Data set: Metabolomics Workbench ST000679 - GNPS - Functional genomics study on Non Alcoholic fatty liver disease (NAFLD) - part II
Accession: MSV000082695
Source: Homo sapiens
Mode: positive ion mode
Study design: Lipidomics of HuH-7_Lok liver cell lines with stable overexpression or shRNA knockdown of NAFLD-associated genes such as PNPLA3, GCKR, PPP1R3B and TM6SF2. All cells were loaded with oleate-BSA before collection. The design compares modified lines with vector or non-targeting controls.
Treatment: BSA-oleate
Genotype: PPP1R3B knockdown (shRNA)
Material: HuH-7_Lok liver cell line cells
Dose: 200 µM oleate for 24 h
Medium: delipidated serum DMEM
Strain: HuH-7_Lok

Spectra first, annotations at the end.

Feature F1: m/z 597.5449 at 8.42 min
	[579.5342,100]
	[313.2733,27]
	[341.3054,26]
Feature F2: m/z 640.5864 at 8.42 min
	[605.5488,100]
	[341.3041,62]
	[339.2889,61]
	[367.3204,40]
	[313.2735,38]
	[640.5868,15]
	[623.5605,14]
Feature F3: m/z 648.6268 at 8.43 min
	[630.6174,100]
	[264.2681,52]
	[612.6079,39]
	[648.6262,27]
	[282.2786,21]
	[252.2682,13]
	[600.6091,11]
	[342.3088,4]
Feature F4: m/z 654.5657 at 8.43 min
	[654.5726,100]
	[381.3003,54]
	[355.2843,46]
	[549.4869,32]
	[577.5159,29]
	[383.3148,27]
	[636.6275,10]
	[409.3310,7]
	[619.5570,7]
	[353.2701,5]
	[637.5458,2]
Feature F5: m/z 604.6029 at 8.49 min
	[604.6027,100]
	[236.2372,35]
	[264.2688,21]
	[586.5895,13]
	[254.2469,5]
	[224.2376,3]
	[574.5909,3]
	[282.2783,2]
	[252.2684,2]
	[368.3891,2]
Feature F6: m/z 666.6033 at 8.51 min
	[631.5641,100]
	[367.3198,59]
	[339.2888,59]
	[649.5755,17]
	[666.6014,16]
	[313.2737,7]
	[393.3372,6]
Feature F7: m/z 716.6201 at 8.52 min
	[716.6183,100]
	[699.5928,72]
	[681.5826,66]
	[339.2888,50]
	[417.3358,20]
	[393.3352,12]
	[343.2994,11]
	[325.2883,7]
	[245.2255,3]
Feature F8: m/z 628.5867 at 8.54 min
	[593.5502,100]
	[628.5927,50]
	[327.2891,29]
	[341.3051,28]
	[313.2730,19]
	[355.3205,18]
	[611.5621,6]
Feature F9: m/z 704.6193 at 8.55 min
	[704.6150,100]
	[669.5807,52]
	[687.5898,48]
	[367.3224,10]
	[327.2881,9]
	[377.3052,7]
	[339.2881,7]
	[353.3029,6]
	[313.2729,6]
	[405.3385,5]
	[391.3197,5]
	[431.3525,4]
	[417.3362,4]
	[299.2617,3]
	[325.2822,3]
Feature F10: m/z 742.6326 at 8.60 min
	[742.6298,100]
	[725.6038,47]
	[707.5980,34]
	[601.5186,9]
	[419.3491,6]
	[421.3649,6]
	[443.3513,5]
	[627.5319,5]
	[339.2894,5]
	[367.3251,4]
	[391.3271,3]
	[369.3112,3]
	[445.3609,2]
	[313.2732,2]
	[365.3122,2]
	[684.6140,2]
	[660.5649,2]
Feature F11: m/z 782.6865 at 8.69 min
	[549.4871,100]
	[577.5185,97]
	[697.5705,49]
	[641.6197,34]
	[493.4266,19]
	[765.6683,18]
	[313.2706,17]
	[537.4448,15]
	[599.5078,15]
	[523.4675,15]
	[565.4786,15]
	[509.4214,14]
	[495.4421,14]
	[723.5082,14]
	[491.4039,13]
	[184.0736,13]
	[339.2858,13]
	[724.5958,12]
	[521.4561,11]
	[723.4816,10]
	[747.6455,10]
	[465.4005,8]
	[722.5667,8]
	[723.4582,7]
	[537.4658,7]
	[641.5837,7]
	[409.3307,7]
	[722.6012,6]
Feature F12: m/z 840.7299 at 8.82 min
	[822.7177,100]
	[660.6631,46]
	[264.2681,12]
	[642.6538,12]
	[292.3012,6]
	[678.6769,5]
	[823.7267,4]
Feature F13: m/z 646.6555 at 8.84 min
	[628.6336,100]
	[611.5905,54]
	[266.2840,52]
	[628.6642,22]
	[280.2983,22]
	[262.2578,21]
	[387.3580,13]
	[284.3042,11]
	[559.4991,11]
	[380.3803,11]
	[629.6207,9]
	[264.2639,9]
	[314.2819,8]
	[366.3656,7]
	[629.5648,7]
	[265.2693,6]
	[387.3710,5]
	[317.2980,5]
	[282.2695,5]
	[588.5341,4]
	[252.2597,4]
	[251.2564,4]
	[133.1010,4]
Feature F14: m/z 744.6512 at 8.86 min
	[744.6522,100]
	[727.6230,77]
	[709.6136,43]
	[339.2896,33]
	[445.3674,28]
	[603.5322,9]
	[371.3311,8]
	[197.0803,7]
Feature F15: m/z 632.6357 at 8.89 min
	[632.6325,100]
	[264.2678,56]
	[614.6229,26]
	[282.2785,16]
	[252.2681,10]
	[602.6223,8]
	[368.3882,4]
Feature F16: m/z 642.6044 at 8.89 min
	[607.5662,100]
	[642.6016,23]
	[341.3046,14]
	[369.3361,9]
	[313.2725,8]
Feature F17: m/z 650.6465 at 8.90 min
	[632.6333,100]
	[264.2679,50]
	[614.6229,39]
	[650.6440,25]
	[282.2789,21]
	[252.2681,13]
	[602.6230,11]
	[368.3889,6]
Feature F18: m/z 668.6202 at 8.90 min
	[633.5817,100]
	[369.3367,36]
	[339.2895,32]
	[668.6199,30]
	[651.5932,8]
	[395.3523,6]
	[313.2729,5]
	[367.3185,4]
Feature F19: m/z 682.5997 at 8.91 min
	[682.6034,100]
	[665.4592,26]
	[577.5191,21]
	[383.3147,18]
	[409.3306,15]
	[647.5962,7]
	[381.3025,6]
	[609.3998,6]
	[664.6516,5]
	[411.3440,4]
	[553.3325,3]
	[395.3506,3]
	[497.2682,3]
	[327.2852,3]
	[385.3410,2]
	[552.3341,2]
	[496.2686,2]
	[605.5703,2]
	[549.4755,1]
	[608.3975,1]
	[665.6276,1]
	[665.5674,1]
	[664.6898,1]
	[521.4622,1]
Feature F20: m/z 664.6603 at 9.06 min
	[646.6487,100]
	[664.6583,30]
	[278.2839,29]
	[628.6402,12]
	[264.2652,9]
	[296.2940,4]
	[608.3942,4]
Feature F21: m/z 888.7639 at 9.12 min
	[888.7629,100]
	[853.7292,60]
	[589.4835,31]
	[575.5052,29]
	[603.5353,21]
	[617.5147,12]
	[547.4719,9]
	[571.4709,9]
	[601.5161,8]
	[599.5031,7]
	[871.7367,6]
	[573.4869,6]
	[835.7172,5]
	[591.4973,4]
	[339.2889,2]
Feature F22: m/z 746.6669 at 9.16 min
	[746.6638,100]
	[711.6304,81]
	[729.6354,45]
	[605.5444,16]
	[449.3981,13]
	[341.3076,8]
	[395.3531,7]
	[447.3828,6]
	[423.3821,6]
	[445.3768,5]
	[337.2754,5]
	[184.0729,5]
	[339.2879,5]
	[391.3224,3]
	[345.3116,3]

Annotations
F1 (597.5449): C37H73O5+; most likely C37H72O5 as [M+H]+. No structure assigned. Class: Glycerolipids. (p = 1.00).
Peak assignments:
- 579.5342: C37H71O4+
- 341.3054: C21H41O3+
- 313.2733: C19H37O3+
F2 (640.5864): Lipid: DG 36:1 (C39H74O5, [M+NH4]+).
Peak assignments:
- 640.5868: C39H78NO5+ precursor
- 623.5605: C39H75O5+
- 605.5488: C39H73O4+
- 367.3204: C23H43O3+
- 341.3041: C21H41O3+
- 339.2889: C21H39O3+
- 313.2735: C19H37O3+
F3 (648.6268): Fragments are those of a ceramide. Mass fits Cer 18:1;O2/24:1, C42H81NO3, as [M+H]+.
Peak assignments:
- 648.6262: C42H82NO3+ precursor
- 630.6174: C42H80NO2+
- 612.6079: C42H78NO+
- 600.6091: C41H78NO+
- 282.2786: C18H36NO+
- 264.2681: C18H34N+
- 252.2682: C17H34N+
F4 (654.5657): Not annotated.
F5 (604.6029): Composition C40H78NO2+; not identified further. (p = 0.99).
Peak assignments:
- 604.6027: C40H78NO2+ precursor
- 586.5895: C40H76NO+
- 574.5909: C39H76NO+
- 368.3891: C24H50NO+
- 282.2783: C18H36NO+
- 264.2688: C18H34N+
- 254.2469: C16H32NO+
- 252.2684: C17H34N+
- 236.2372: C16H30N+
- 224.2376: C15H30N+
F6 (666.6033): Level 3: DG 18:1_20:1 | C41H76O5 | [M+NH4]+.
Peak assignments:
- 666.6014: C41H80NO5+ precursor
- 649.5755: C41H77O5+
- 631.5641: C41H75O4+
- 393.3372: C25H45O3+
- 367.3198: C23H43O3+
- 339.2888: C21H39O3+
- 313.2737: C19H37O3+
F7 (716.6201): Lipid: DG 18:1_24:4 (C45H78O5, [M+NH4]+).
Peak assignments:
- 716.6183: C45H82NO5+ precursor
- 699.5928: C45H79O5+
- 681.5826: C45H77O4+
- 417.3358: C27H45O3+
- 393.3352: C25H45O3+
- 343.2994: C24H39O+
- 339.2888: C21H39O3+
- 325.2883: C24H37+
- 245.2255: C18H29+
F8 (628.5867): DG 35:0, C38H74O5, [M+NH4]+; diacylglycerol by its class-specific fragments. Sum composition; the individual chains are not resolved.
Peak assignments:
- 628.5927: C38H78NO5+ precursor
- 611.5621: C38H75O5+
- 593.5502: C38H73O4+
- 355.3205: C22H43O3+
- 341.3051: C21H41O3+
- 327.2891: C20H39O3+
- 313.2730: C19H37O3+
F9 (704.6193): C44H82NO5+; most likely C44H78O5 as [M+NH4]+. No structure assigned. Class: Glycerolipids. (p = 0.98).
Peak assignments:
- 704.6150: C44H82NO5+ precursor
- 687.5898: C44H79O5+
- 669.5807: C44H77O4+
- 431.3525: C28H47O3+
- 417.3362: C27H45O3+
- 405.3385: C26H45O3+
- 391.3197: C25H43O3+
- 377.3052: C24H41O3+
- 353.3029: C22H41O3+
- 339.2881: C21H39O3+
- 327.2881: C20H39O3+
- 313.2729: C19H37O3+
F10 (742.6326): Ion formula probably C47H84NO5+.
Peak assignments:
- 742.6298: C47H84NO5+ precursor
- 725.6038: C47H81O5+
- 707.5980: C47H79O4+
- 627.5319: C41H71O4+
- 601.5186: C39H69O4+
- 443.3513: C29H47O3+
- 421.3649: C27H49O3+
- 419.3491: C27H47O3+
- 339.2894: C21H39O3+
- 313.2732: C19H37O3+
F11 (782.6865): No confident match or formula.
F12 (840.7299): C50H98NO8+; most likely C50H97NO8 as [M+H]+. No structure assigned.
Peak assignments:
- 822.7177: C50H96NO7+
- 678.6769: C44H88NO3+
- 660.6631: C44H86NO2+
- 642.6538: C44H84NO+
- 292.3012: C20H38N+
- 264.2681: C18H34N+
F13 (646.6555): Unknown.
F14 (744.6512): diacylglycerol; DG 18:1_26:4; C47H82O5; [M+NH4]+.
Peak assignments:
- 744.6522: C47H86NO5+ precursor
- 727.6230: C47H83O5+
- 709.6136: C47H81O4+
- 603.5322: C39H71O4+
- 445.3674: C29H49O3+
- 371.3311: C26H43O+
- 339.2896: C21H39O3+
- 197.0803: C10H13O4+
F15 (632.6357): Composition C42H82NO2+; not identified further.
Peak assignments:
- 632.6325: C42H82NO2+ precursor
- 614.6229: C42H80NO+
- 602.6223: C41H80NO+
- 368.3882: C24H50NO+
- 282.2785: C18H36NO+
- 264.2678: C18H34N+
- 252.2681: C17H34N+
F16 (642.6044): Ion formula probably C39H80NO5+.
Peak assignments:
- 642.6016: C39H80NO5+ precursor
- 607.5662: C39H75O4+
- 369.3361: C23H45O3+
- 341.3046: C21H41O3+
- 313.2725: C19H37O3+
F17 (650.6465): Fragments are those of a ceramide. Mass fits Cer 18:1;O2/24:0, C42H83NO3, as [M+H]+.
Peak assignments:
- 650.6440: C42H84NO3+ precursor
- 632.6333: C42H82NO2+
- 614.6229: C42H80NO+
- 602.6230: C41H80NO+
- 368.3889: C24H50NO+
- 282.2789: C18H36NO+
- 264.2679: C18H34N+
- 252.2681: C17H34N+
F18 (668.6202): Head-group and chain ions give diacylglycerol: DG 18:1_20:0, C41H78O5, [M+NH4]+.
Peak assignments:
- 668.6199: C41H82NO5+ precursor
- 651.5932: C41H79O5+
- 633.5817: C41H77O4+
- 395.3523: C25H47O3+
- 369.3367: C23H45O3+
- 367.3185: C23H43O3+
- 339.2895: C21H39O3+
- 313.2729: C19H37O3+
F19 (682.5997): No annotation.
F20 (664.6603): C43H86NO3+; most likely C43H85NO3 as [M+H]+. No structure assigned. (p = 0.99).
Peak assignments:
- 664.6583: C43H86NO3+ precursor
- 646.6487: C43H84NO2+
- 628.6402: C43H82NO+
- 296.2940: C19H38NO+
- 278.2839: C19H36N+
F21 (888.7639): C55H102NO7+; most likely C55H98O7 as [M+NH4]+. No structure assigned.
Peak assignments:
- 888.7629: C55H102NO7+ precursor
- 871.7367: C55H99O7+
- 853.7292: C55H97O6+
- 835.7172: C55H95O5+
- 617.5147: C39H69O5+
- 603.5353: C39H71O4+
- 601.5161: C39H69O4+
- 599.5031: C39H67O4+
- 591.4973: C37H67O5+
- 589.4835: C37H65O5+
- 575.5052: C37H67O4+
- 573.4869: C37H65O4+
- 571.4709: C37H63O4+
- 547.4719: C35H63O4+
- 339.2889: C21H39O3+
F22 (746.6669): C47H88NO5+; most likely C47H84O5 as [M+NH4]+. No structure assigned.
Peak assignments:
- 746.6638: C47H88NO5+ precursor
- 729.6354: C47H85O5+
- 711.6304: C47H83O4+
- 449.3981: C29H53O3+
- 447.3828: C29H51O3+
- 423.3821: C27H51O3+
- 395.3531: C25H47O3+
- 341.3076: C24H39N+•
- 339.2879: C21H39O3+
